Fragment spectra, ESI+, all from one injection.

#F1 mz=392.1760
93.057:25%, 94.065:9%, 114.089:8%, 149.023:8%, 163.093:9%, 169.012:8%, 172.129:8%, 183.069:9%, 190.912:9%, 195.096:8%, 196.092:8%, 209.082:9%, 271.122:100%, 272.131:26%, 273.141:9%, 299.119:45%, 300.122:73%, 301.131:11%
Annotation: Linopirdine, O=C1N(c2ccccc2)c2ccccc2C1(Cc1ccncc1)Cc1ccncc1 or a close isomer (C26H21N3O, [M+H]+). Observed at 2.9 min.
Structure candidates for C26H21N3O [M+H]+, most likely first: Linopirdine, O=C1N(c2ccccc2)c2ccccc2C1(Cc1ccncc1)Cc1ccncc1: 13% | none of these: 87%

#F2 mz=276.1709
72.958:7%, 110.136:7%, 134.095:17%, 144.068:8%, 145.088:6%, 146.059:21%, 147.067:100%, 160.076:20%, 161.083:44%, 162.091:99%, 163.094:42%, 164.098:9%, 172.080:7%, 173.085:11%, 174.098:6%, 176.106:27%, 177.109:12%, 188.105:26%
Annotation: C15H22N3O2+; most likely C15H21N3O2 as [M+H]+. No structure assigned. Observed at 3.0 min.
Structure candidates for C15H21N3O2 [M+H]+, most likely first: Physostigmine, CNC(=O)Oc1ccc2c(c1)C1(C)CCN(C)C1N2C: 13% | none of these: 87%

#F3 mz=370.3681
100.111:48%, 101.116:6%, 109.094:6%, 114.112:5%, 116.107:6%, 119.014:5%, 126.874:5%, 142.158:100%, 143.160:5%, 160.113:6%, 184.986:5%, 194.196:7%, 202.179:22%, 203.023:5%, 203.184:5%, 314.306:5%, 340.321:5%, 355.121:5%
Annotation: C23H48NO2+; most likely C23H47NO2 as [M+H]+. No structure assigned. Observed at 6.0 min.
Structure candidates for C23H47NO2 [M+H]+, most likely first: CCCCCCCCCCCCOC(=O)CCN(CCCC)CCCC (in silico): 15% | none of these: 85%

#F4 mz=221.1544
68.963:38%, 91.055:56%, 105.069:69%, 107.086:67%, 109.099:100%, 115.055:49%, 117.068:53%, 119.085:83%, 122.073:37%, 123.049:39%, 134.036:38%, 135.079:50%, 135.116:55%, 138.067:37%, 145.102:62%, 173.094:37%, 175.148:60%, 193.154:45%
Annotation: Ion formula C14H21O2+; adduct and structure open. Observed at 6.4 min.

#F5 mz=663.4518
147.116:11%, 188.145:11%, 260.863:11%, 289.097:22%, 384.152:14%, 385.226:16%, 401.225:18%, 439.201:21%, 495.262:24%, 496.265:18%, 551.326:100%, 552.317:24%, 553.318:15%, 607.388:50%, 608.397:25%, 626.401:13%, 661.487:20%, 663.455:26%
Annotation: Ion formula C42H64O4P+; adduct and structure open. Observed at 7.5 min.
Structure candidates for C42H63O4P [M+H]+, most likely first: Tris(2,4-di-tert-butylphenyl)phosphate, CC(C)(C)c1ccc(OP(=O)(Oc2ccc(C(C)(C)C)cc2C(C)(C)C)Oc2ccc(C(C)(C)C)cc2C(C)(C)C)c(C(C)(C)C)c1: 21% | tris(2,6-ditert-butylphenyl) phosphate, CC(C)(C)c1cccc(C(C)(C)C)c1OP(=O)(Oc1c(C(C)(C)C)cccc1C(C)(C)C)Oc1c(C(C)(C)C)cccc1C(C)(C)C: 4% | none of these: 75%

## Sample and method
Instrument: maXis
Study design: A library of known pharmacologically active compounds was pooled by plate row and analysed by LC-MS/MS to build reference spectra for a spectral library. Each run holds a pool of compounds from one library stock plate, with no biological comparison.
Run details: extract: methanol; dose: 10 µM; run type: standard
Data set: NIH Pharmacologically Active Library
